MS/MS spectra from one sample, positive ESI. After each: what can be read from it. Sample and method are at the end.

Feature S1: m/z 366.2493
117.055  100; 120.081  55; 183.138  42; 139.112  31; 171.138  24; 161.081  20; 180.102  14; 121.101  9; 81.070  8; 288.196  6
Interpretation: Peaks explained: 183.138 C11H19O2+, 171.138 C10H19O2+, 139.112 C9H15O+, 117.055 C5H9O3+. Ion formula C17H36NO7+; adduct and structure open. Likely class: Carboxylic acids and derivatives. Observed at 584 s.

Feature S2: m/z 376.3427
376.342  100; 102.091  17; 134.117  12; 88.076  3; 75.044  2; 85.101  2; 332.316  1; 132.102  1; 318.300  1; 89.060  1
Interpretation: Fragment formulas: 134.117 C6H16NO2+, 102.091 C5H12NO+. Ion formula C21H46NO4+; adduct and structure open. Likely class: Organonitrogen compounds. Observed at 586 s.

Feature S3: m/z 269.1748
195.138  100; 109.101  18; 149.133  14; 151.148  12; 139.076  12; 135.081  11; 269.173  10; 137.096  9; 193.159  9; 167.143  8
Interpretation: Fragment formulas: 195.138 C12H19O2+, 149.133 C11H17+, 109.101 C8H13+. Likely formula C15H24O4 ([M+H]+, ion C15H25O4+). Observed at 588 s.

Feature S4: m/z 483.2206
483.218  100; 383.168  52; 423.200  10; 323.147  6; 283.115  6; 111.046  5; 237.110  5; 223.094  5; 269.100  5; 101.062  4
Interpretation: Likely formula C22H36O10 ([M+Na]+, ion C22H36NaO10+). Likely class: Carboxylic acids and derivatives. Another ion of the same compound would help confirm this. Observed at 589 s.

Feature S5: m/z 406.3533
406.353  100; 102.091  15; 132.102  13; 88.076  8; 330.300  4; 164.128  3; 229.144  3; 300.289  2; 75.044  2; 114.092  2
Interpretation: Main product ions: 330.300 C19H40NO3+, 132.102 C6H14NO2+, 102.091 C5H12NO+, 88.076 C4H10NO+. Ion formula C22H48NO5+; adduct and structure open. Observed at 590 s.

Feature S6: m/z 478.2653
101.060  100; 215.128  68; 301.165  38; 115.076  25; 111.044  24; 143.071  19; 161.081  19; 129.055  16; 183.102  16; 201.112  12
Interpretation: Fragment formulas: 301.165 C15H25O6+, 215.128 C11H19O4+, 143.071 C7H11O3+, 115.076 C6H11O2+, 111.044 C6H7O2+, 101.060 C5H9O2+. Likely formula C22H36O10 ([M+NH4]+, ion C22H40NO10+). Likely class: Carboxylic acids and derivatives. Observed at 590 s.

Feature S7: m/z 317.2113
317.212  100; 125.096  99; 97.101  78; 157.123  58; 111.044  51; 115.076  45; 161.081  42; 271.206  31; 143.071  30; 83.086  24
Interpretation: Fragment formulas: 157.123 C9H17O2+, 125.096 C8H13O+, 111.044 C6H7O2+, 97.101 C7H13+. Ion formula C20H29O3+; adduct and structure open. Observed at 593 s.

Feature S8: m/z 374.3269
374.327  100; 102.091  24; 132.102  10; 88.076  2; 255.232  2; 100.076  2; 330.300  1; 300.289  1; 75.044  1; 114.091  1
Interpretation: Assigned ions: 330.300 C19H40NO3+, 255.232 C16H31O2+, 132.102 C6H14NO2+, 102.091 C5H12NO+, 100.076 C5H10NO+, 88.076 C4H10NO+. Ion formula C21H44NO4+; adduct and structure open. Observed at 594 s.

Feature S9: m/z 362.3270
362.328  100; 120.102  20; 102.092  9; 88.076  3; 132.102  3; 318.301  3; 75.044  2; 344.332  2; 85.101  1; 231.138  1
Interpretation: Ion formula C20H44NO4+; adduct and structure open. Likely class: Organonitrogen compounds. Observed at 595 s.

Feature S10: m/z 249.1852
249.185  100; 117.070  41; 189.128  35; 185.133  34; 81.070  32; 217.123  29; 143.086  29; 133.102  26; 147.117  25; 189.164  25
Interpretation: Fragment formulas: 189.128 C13H17O+, 185.133 C14H17+, 117.070 C9H9+, 81.070 C6H9+. Ion formula C16H25O2+; adduct and structure open. Observed at 596 s.

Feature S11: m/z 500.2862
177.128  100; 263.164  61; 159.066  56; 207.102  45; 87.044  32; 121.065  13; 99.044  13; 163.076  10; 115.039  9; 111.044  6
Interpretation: Peaks explained: 263.164 C16H23O3+, 177.128 C12H17O+. Likely formula C25H38O9 ([M+NH4]+, ion C25H42NO9+). Observed at 596 s.

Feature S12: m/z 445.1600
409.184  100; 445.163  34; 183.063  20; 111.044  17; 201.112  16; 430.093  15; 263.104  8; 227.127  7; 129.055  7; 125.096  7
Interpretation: Main product ions: 409.184 C19H30NaO8+, 183.063 C7H12NaO4+, 111.044 C6H7O2+. Likely formula C19H31ClO8 ([M+Na]+, ion C19H31ClNaO8+). Observed at 600 s.

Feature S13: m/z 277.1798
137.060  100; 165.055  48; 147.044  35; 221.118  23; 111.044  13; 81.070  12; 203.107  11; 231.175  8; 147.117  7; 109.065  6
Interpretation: Main product ions: 221.118 C13H17O3+, 165.055 C9H9O3+, 147.044 C9H7O2+, 137.060 C8H9O2+. Ion formula C17H25O3+; adduct and structure open. Observed at 601 s.

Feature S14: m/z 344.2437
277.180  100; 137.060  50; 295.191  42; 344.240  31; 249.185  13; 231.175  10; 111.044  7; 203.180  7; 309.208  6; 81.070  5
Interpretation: Assigned ions: 277.180 C17H25O3+, 137.060 C8H9O2+. Likely formula C18H30O5 ([M+NH4]+, ion C18H34NO5+). Observed at 601 s.
Chance of each structure for C18H30O5 [M+NH4]+: 11-(2-methoxy-3,4-dimethyl-5-oxofuran-2-yl)undecanoic acid, COC1(CCCCCCCCCCC(=O)O)OC(=O)C(C)=C1C: 0.21; COC(=O)CCCCCCCCCCC1(O)OC(=O)C(C)=C1C: 0.05; methyl 13-oxo-13-(2-oxooxolan-3-yl)tridecanoate, COC(=O)CCCCCCCCCCCC(=O)C1CCOC1=O: 0.04; not listed: 0.70

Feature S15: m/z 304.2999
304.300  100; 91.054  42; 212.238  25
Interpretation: Fragments: 212.238 C14H30N+, 91.054 C7H7+. [M]+ of C21H38N: Benzododecinium, CCCCCCCCCCCC[N+](C)(C)Cc1ccccc1, or an isomer much like it. Likely class: Benzene and substituted derivatives. Observed at 601 s.
Chance of each structure for C21H38N [M]+: Benzododecinium, CCCCCCCCCCCC[N+](C)(C)Cc1ccccc1: 0.97; not listed: 0.03

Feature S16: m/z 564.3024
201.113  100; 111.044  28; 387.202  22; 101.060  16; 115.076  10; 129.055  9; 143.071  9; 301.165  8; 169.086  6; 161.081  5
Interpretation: Peaks explained: 387.202 C19H31O8+, 201.113 C10H17O4+, 129.055 C6H9O3+, 115.076 C6H11O2+, 111.044 C6H7O2+, 101.060 C5H9O2+. Likely formula C26H42O12 ([M+NH4]+, ion C26H46NO12+). Likely class: Carboxylic acids and derivatives. Observed at 602 s.

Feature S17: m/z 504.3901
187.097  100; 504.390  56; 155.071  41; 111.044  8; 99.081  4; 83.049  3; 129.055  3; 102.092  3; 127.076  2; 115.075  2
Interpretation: Main product ions: 187.097 C9H15O4+, 155.071 C8H11O3+, 111.044 C6H7O2+. The ion is best explained as C27H54NO7+. Observed at 602 s.

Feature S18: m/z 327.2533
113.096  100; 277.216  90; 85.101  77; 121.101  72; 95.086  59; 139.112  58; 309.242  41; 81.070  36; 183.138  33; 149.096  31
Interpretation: Likely formula C19H34O4 ([M+H]+, ion C19H35O4+). Likely class: Fatty Acyls. Observed at 604 s.

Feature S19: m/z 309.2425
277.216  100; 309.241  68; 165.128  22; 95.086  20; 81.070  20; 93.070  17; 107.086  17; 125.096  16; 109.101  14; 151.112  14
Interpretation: Assigned ions: 277.216 C18H29O2+, 165.128 C11H17O+, 95.086 C7H11+. Ion formula C19H33O3+; adduct and structure open. Likely class: Fatty Acyls. Observed at 605 s.

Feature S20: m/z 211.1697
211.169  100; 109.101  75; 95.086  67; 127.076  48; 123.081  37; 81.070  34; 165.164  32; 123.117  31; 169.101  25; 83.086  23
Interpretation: Fragments: 127.076 C7H11O2+, 123.081 C8H11O+, 109.101 C8H13+, 95.086 C7H11+. Likely formula C13H22O2 ([M+H]+, ion C13H23O2+). Observed at 607 s.

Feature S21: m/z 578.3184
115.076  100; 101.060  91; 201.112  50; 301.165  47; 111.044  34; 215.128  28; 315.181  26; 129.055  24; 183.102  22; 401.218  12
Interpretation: Peaks explained: 301.165 C15H25O6+, 215.128 C11H19O4+, 201.112 C10H17O4+, 115.076 C6H11O2+, 111.044 C6H7O2+, 101.060 C5H9O2+. Likely formula C27H44O12 ([M+NH4]+, ion C27H48NO12+). Likely class: Carboxylic acids and derivatives. Observed at 607 s.

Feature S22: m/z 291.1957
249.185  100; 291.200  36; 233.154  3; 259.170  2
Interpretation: Ion formula C18H27O3+; adduct and structure open. Observed at 607 s.

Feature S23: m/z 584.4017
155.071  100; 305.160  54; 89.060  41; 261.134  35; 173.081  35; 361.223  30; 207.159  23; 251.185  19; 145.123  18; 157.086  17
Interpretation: Likely formula C28H54O11 ([M+NH4]+, ion C28H58NO11+). Observed at 611 s.

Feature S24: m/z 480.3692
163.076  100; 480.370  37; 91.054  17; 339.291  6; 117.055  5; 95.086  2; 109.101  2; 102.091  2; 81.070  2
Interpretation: Peaks explained: 339.291 C21H39O3+, 163.076 C10H11O2+, 117.055 C5H9O3+, 91.054 C7H7+. Ion formula probably C28H50NO5+. Observed at 613 s.

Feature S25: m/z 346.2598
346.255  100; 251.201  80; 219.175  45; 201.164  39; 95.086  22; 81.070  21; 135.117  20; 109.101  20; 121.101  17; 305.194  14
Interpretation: Peaks explained: 251.201 C16H27O2+, 219.175 C15H23O+, 201.164 C15H21+. Likely formula C18H32O5 ([M+NH4]+, ion C18H36NO5+). Observed at 617 s.

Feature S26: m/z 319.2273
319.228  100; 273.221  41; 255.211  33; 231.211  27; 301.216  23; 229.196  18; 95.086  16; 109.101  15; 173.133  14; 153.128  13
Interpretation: Fragments: 273.221 C19H29O+, 255.211 C19H27+. Ion formula C20H31O3+; adduct and structure open. Observed at 618 s.

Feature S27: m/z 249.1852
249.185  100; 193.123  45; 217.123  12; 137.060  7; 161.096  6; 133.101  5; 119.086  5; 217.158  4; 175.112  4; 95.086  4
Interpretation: Fragments: 193.123 C12H17O2+, 137.060 C8H9O2+. Ion formula C16H25O2+; adduct and structure open. Observed at 619 s.

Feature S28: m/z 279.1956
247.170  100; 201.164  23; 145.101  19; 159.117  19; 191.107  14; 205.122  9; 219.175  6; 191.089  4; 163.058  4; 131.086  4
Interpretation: Peaks explained: 247.170 C16H23O2+, 201.164 C15H21+, 145.101 C11H13+. Ion formula C17H27O3+; adduct and structure open. Observed at 621 s.

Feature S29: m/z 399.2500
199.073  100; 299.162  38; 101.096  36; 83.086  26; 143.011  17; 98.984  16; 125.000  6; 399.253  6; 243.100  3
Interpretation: Assigned ions: 299.162 C12H28O6P+, 199.073 C6H16O5P+, 101.096 C6H13O+, 83.086 C6H11+. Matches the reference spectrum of Tri(butoxyethyl)phosphate. Formula C18H39O7P, ion [M+H]+, structure CCCCOCCOP(=O)(OCCOCCCC)OCCOCCCC. Compound class: Organic acids and derivatives > Organic phosphoric acids and derivatives. Observed at 625 s.

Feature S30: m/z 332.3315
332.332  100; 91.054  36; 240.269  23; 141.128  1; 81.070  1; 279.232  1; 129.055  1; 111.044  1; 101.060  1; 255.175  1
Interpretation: Peaks explained: 240.269 C16H34N+, 91.054 C7H7+. [M]+ of C23H42N: Benzyl-dimethyl-tetradecylammonium, CCCCCCCCCCCCCC[N+](C)(C)Cc1ccccc1, or an isomer much like it. Likely class: Benzene and substituted derivatives. Observed at 627 s.
Chance of each structure for C23H42N [M]+: Benzyl-dimethyl-tetradecylammonium, CCCCCCCCCCCCCC[N+](C)(C)Cc1ccccc1: 0.95; not listed: 0.05

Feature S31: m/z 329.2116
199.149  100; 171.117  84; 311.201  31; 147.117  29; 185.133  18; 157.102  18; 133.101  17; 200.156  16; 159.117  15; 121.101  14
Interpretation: Main product ions: 311.201 C21H27O2+, 199.149 C15H19+, 171.117 C13H15+. Ion formula C21H29O3+; adduct and structure open. Observed at 627 s.

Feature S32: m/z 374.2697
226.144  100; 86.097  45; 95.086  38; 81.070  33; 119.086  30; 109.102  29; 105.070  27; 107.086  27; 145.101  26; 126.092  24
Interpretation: Fragments: 226.144 C12H20NO3+, 95.086 C7H11+, 86.097 C5H12N+, 81.070 C6H9+. Likely formula C23H35NO3 ([M+H]+, ion C23H36NO3+). Observed at 631 s.

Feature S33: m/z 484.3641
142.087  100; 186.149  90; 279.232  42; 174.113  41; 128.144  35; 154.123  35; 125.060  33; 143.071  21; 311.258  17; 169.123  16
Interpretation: Ion formula C27H50NO6+; adduct and structure open. Observed at 636 s.

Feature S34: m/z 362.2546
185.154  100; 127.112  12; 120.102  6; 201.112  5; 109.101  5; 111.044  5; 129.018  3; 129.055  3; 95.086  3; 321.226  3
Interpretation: Main product ions: 201.112 C10H17O4+, 185.154 C11H21O2+, 127.112 C8H15O+, 109.101 C8H13+. Likely formula C18H32O6 ([M+NH4]+, ion C18H36NO6+). Likely class: Fatty Acyls. Observed at 638 s.
Chance of each structure for C18H32O6 [M+NH4]+: CCCCCCCC(=O)OCC(C)OC(=O)CCCCCC(=O)O (in silico): 0.12; not listed: 0.88

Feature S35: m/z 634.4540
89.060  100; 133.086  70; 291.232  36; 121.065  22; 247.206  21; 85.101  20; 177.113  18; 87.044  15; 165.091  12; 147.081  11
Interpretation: Fragment formulas: 291.232 C19H31O2+, 133.086 C6H13O3+, 89.060 C4H9O2+. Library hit: Nonoxynol-9; C33H60O10; [M+NH4]+; CCCCCCCCCc1ccc(OCCOCCOCCOCCOCCOCCOCCOCCOCCO)cc1. Belongs to Benzenoids / Phenol ethers. Observed at 639 s.

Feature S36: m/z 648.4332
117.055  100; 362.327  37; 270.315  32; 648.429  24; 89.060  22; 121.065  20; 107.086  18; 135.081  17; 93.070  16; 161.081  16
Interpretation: Peaks explained: 362.327 C20H44NO4+, 270.315 C18H40N+, 117.055 C5H9O3+. Ion formula C33H62NO11+; adduct and structure open. Observed at 640 s.

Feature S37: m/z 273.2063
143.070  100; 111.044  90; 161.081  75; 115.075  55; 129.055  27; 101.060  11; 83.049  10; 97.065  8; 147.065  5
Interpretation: Peaks explained: 161.081 C7H13O4+, 143.070 C7H11O3+, 129.055 C6H9O3+, 115.075 C6H11O2+, 111.044 C6H7O2+, 101.060 C5H9O2+. Likely formula C15H28O4 ([M+H]+, ion C15H29O4+). Likely class: Fatty Acyls. Observed at 642 s.

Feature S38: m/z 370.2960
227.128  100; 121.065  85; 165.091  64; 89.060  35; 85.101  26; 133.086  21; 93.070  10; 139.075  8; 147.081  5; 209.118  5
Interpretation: Fragment formulas: 227.128 C12H19O4+, 121.065 C8H9O+. Likely formula C21H36O4 ([M+NH4]+, ion C21H40NO4+). Likely class: Phenol ethers. Observed at 643 s.
Chance of each structure for C21H36O4 [M+NH4]+: CCCCCCC(C)(C)c1ccc(OCCOCCOCCO)cc1: 0.29; not listed: 0.71

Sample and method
Source given for the study: environmental samples
Instrument: Q Exactive
Setting: coral reef, Moorea
Material: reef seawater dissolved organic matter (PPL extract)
Extract: solid-phase extraction (PPL)
Data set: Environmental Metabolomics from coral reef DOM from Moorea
